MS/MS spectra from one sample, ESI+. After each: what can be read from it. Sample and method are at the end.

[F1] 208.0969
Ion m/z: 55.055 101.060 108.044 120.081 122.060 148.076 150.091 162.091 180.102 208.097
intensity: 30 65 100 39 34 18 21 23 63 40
ann: [C4H7+] [C5H9O2+] [C6H6NO+] [C8H10N+] [C7H8NO+] [C9H10NO+] [C9H12NO+] [C10H12NO+] [C10H14NO2+] [C11H14NO3+ precursor]
Annotation: Ion formula C11H14NO3+; adduct and structure open. Confidence 0.99. RT = 3.7 min.
Structure candidates, most likely first: 5-[2-formyl-5-(hydroxymethyl)pyrrol-1-yl]pentanoic acid, O=Cc1ccc(CO)n1CCCCC(=O)O as [M+H-H2O]+ (in silico) 0.06 | CC(C)C1C(=O)OCc2ccc(C=O)n21 as [M+H]+ 0.06 | CC(CC(=O)O)Cn1c(C=O)ccc1CO as [M+H-H2O]+ (in silico) 0.03 | not listed 0.85

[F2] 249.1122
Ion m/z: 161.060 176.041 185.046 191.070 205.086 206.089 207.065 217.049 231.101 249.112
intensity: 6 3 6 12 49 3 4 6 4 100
ann: [C10H9O2+] - - [C11H11O3+] [C12H13O3+] - [C11H11O4+] - [C14H15O3+] [C14H17O4+ precursor]
Annotation: Ion C14H17O4+, likely [M+H]+ of C14H16O4; structure open. Confidence 0.94. RT = 3.7 min

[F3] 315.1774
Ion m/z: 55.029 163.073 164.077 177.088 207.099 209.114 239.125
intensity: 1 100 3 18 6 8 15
ann: - [C6H7N6+] - - - [C8H13N6O+] [C9H15N6O2+]
Annotation: Ion formula C12H23N6O4+; adduct and structure open. Another ion of the same compound would help confirm this. Confidence 0.96. RT = 3.7 min

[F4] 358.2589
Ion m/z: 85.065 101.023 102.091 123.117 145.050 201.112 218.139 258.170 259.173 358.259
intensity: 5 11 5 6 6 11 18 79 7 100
ann: [C5H9O+] [C4H5O3+] [C5H12NO+] [C9H15+] [C6H9O4+] [C10H17O4+] [C10H20NO4+] [C13H24NO4+] - [C19H36NO5+ precursor]
Annotation: Ion C19H36NO5+, likely [M+H]+ of C19H35NO5; structure open. Confidence 0.98. RT = 3.7 min.
Structure candidates for C19H35NO5 [M+H]+, most likely first: CCCCOC(=O)CCC(=O)OCCN1C(C)(C)CC(O)CC1(C)C (in silico) 0.20 | CC(C)COC(=O)CCC(=O)OCCN1C(C)(C)CC(O)CC1(C)C (in silico) 0.03 | not listed 0.77

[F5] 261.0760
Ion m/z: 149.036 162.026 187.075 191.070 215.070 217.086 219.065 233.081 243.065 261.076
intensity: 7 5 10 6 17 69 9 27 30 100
ann: - - [C12H11O2+] [C11H11O3+] [C13H11O3+] [C13H13O3+] [C12H11O4+] [C13H13O4+] [C14H11O4+] [C14H13O5+ precursor]
Annotation: Ion formula C14H13O5+; adduct and structure open. Confidence 1.00. RT = 3.7 min

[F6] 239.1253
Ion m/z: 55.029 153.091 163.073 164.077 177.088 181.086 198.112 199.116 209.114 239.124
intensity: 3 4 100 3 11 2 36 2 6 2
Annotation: No annotation. RT = 3.8 min

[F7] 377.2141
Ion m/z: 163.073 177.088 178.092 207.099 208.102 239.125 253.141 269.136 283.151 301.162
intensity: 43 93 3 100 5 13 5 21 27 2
ann: [C6H7N6+] [C7H9N6+] - [C8H11N6O+] - - - - [C11H19N6O3+] [C11H21N6O4+]
Annotation: Level 2: C14H28N6O6 | [M+H]+ | COCN(CO)c1nc(N(COC)COC)nc(N(COC)COC)n1. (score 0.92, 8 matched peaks). RT = 3.8 min

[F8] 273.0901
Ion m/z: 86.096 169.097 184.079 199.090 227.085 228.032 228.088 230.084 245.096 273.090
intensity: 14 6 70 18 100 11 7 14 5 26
ann: [C5H12N+] [C8H13N2O2+] [C9H14NOS+] [C9H15N2OS+] [C10H15N2O2S+] [C9H10NO4S+] - [C10H16NO3S+] [C10H17N2O3S+] [C11H17N2O4S+ precursor]
Annotation: Ion C11H17N2O4S+, likely [M+H]+ of C11H16N2O4S; structure open. Class: Carboxylic acids and derivatives. Confidence 0.75. RT = 3.8 min

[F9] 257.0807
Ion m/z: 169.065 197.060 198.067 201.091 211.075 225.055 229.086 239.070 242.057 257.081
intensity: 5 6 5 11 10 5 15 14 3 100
ann: - [C13H9O2+] [C13H10O2+•] [C13H13O2+] [C14H11O2+] [C14H9O3+] [C14H13O3+] [C15H11O3+] [C14H10O4+•] [C15H13O4+ precursor]
Annotation: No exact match. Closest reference: (R)Semivioxanthin, COc1cc(O)c2c(O)c3c(cc2c1)CC(C)OC3=O ([M+H]+ 275.0914), shifted by -18.0106 (-H2O). Ion formula C15H13O4+. The formula is firmer than the structure. RT = 3.8 min

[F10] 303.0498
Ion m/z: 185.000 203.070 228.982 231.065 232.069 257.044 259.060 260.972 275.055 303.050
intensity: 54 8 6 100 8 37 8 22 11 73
ann: - [C12H11O3+] - [C13H11O4+] - [C14H9O5+] [C14H11O5+] - [C14H11O6+] [C15H11O7+ precursor]
Annotation: Ion formula C15H11O7+; adduct and structure open. Confidence 1.00. RT = 3.8 min

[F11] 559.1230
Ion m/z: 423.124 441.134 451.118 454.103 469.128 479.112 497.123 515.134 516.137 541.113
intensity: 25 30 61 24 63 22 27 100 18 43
ann: [C27H19O5+] [C27H21O6+] [C28H19O6+] - [C28H21O7+] [C29H19O7+] [C29H21O8+] [C29H23O9+] - [C30H21O10+]
Annotation: Ion C30H23O11+, likely [M+H]+ of C30H22O11; structure open. Confidence 0.96. RT = 3.8 min.
Structure candidates, most likely first: COc1cc(O)c(C(=O)O)c(-c2c(C)cc(O)c3oc4c(c23)C2(OC(=O)c3c(O)cc(OC)cc32)C(C)=CC4=O)c1 as [M+H]+ 0.26 | COc1cc(O)c2c(c1)C1=C(c3c(O)c(O)cc(C)c3-c3cc(OC)cc(O)c3C(=O)O)C(=O)C(O)=CC1(C)OC2=O as [M+H-H2O]+ 0.03 | not listed 0.71

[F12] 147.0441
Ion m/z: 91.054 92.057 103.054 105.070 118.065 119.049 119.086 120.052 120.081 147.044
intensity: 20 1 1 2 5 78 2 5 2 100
ann: [C7H7+] - - - - [C8H7O+] - - - [C9H7O2+ precursor]
Annotation: Ion formula C9H7O2+; adduct and structure open. Confidence 1.00. RT = 3.9 min

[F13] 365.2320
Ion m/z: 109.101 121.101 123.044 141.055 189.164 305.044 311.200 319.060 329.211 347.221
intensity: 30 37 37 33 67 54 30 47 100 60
ann: [C8H13+] [C9H13+] [C7H7O2+] [C7H9O3+] [C14H21+] - [C21H27O2+] - [C21H29O3+] [C21H31O4+]
Annotation: Ion formula C21H33O5+; adduct and structure open. Confidence 1.00. RT = 3.9 min

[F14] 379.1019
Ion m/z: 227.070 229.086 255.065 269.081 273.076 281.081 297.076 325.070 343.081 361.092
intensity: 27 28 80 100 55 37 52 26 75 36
ann: [C14H11O3+] [C14H13O3+] [C15H11O4+] [C16H13O4+] [C15H13O5+] [C17H13O4+] [C17H13O5+] [C18H13O6+] [C18H15O7+] [C18H17O8+]
Annotation: Ion C18H19O9+, likely [M+H]+ of C18H18O9; structure open. Confidence 0.98. RT = 3.9 min.
Structure candidates for C18H18O9 [M+H]+, most likely first: Alternatain C, COc1cc(O)c2c(c1)C1=CC3OC(O)(C(=O)O)CC3(O)CC1(C)OC2=O 0.38 | not listed 0.62

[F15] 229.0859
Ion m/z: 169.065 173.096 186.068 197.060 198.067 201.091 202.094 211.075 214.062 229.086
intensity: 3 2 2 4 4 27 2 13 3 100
ann: [C12H9O+] [C12H13O+] - [C13H9O2+] [C13H10O2+•] [C13H13O2+] - [C14H11O2+] [C13H10O3+•] [C14H13O3+ precursor]
Annotation: Ion formula C14H13O3+; adduct and structure open. Confidence 1.00. RT = 3.9 min

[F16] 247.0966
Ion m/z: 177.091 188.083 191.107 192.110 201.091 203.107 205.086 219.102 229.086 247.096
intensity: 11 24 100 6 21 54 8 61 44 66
ann: [C11H13O2+] [C12H12O2+•] [C12H15O2+] - [C13H13O2+] [C13H15O2+] [C12H13O3+] [C13H15O3+] [C14H13O3+] [C14H15O4+ precursor]
Annotation: Ion formula C14H15O4+; adduct and structure open. Confidence 1.00. RT = 3.9 min

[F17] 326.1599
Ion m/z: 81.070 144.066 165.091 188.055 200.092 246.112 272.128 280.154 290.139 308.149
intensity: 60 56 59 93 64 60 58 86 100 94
ann: [C6H9+] [C6H10NO3+] [C10H13O2+] [C7H10NO5+] [C9H14NO4+] [C14H16NO3+] [C16H18NO3+] [C15H22NO4+] [C16H20NO4+] [C16H22NO5+]
Annotation: Ion C16H24NO6+, likely [M+H]+ of C16H23NO6; structure open. Confidence 0.98. RT = 3.9 min

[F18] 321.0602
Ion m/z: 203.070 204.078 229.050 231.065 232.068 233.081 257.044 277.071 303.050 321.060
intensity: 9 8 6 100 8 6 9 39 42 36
ann: - - - [C13H11O4+] - - [C14H9O5+] [C14H13O6+] [C15H11O7+] [C15H13O8+ precursor]
Annotation: Level 3: C15H12O8 | [M+H]+ | alternarian acid or isomer | COc1cc(O)c(C(=O)O)c(-c2c(C)cc(C(=O)O)oc2=O)c1. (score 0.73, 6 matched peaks). RT = 3.9 min

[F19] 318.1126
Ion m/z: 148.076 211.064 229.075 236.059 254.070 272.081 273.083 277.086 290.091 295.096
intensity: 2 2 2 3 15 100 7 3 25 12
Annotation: Unknown. RT = 3.9 min

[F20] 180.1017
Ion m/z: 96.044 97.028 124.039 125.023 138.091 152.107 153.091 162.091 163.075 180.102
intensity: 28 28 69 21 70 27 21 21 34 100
ann: [C5H6NO+] [C5H5O2+] [C6H6NO2+] - [C8H12NO+] [C9H14NO+] [C9H13O2+] [C10H12NO+] [C10H11O2+] [C10H14NO2+ precursor]
Annotation: Best ion formula, uncertain: C10H14NO2+. Confidence 0.87. RT = 3.9 min

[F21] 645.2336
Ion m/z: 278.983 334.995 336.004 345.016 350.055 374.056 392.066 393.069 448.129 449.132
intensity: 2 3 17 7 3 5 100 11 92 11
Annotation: No confident match or formula. RT = 3.9 min

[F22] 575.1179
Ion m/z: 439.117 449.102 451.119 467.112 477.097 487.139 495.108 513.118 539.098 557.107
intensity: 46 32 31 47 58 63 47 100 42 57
ann: [C27H19O6+] [C28H17O6+] [C28H19O6+] [C28H19O7+] [C29H17O7+] [C28H23O8+] [C29H19O8+] [C29H21O9+] [C30H19O10+] [C30H21O11+]
Annotation: Best ion formula, uncertain: C30H23O12+. Confidence 0.81. RT = 4.0 min

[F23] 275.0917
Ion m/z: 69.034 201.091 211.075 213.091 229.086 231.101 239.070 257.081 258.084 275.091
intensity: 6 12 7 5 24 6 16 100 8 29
ann: [C4H5O+] [C13H13O2+] [C14H11O2+] [C14H13O2+] [C14H13O3+] [C14H15O3+] [C15H11O3+] [C15H13O4+] - [C15H15O5+ precursor]
Annotation: Ion formula C15H15O5+; adduct and structure open. Class: Benzopyrans. Confidence 1.00. RT = 4.0 min

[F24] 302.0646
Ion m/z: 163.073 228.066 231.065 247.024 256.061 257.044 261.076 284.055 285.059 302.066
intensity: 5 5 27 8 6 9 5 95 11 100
ann: - [C13H10NO3+] [C13H11O4+] [C12H7O6+] [C14H10NO4+] [C14H9O5+] - [C15H10NO5+] - [C15H12NO6+ precursor]
Annotation: Ion C15H12NO6+, likely [M+H]+ of C15H11NO6; structure open. Confidence 0.97. RT = 4.0 min

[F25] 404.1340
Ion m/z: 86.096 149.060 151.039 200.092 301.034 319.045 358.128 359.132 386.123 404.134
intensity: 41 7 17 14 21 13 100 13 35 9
ann: [C5H12N+] [C9H9O2+] [C8H7O3+] [C9H14NO4+] [C15H9O7+] [C15H11O8+] [C19H20NO6+] - [C20H20NO7+] [C20H22NO8+ precursor]
Annotation: Ion C20H22NO8+, likely [M+H]+ of C20H21NO8; structure open. Confidence 0.92. RT = 4.0 min

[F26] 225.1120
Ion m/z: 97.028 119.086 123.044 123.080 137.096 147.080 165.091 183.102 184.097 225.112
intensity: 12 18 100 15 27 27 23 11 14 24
ann: [C5H5O2+] [C9H11+] [C7H7O2+] [C8H11O+] [C9H13O+] [C10H11O+] [C10H13O2+] [C10H15O3+] - [C12H17O4+ precursor]
Annotation: Ion C12H17O4+, likely [M+H]+ of C12H16O4; structure open. Confidence 0.97. RT = 4.0 min

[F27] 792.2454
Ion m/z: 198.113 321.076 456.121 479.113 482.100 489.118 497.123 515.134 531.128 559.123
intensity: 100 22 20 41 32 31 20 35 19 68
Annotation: No annotation. RT = 4.0 min

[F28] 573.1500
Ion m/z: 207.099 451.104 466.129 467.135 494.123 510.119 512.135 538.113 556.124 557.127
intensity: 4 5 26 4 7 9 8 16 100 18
ann: - [C24H19O9+] [C28H20NO6+] - [C29H20NO7+] [C29H20NO8+] [C29H22NO8+] [C30H20NO9+] [C30H22NO10+] -
Annotation: Ion C30H25N2O10+, likely [M+NH4]+ of C30H21NO10; structure open. Confidence 0.96. RT = 4.1 min

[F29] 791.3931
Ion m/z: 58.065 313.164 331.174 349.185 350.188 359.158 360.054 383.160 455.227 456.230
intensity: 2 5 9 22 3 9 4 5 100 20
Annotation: Unknown. RT = 4.1 min

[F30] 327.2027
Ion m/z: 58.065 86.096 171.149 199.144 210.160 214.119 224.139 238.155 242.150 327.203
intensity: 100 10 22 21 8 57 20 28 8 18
ann: [C3H8N+] [C5H12N+] [C9H19N2O+] [C10H19N2O2+] [C11H20N3O+] [C9H16N3O3+] [C11H18N3O2+] [C12H20N3O2+] [C11H20N3O3+] [C15H27N4O4+ precursor]
Annotation: Ion C15H27N4O4+, likely [M+H]+ of C15H26N4O4; structure open. Confidence 0.99. RT = 4.1 min

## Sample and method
Source: Alternaria
Instrument: Q Exactive
Study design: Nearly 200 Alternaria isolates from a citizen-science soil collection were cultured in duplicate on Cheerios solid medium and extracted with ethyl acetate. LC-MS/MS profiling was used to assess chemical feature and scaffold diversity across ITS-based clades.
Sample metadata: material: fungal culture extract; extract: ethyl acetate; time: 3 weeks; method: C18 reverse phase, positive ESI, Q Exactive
Title: Chemical and Genetic Fungal Diversity
Keywords: LCMS, ALTERNARIA
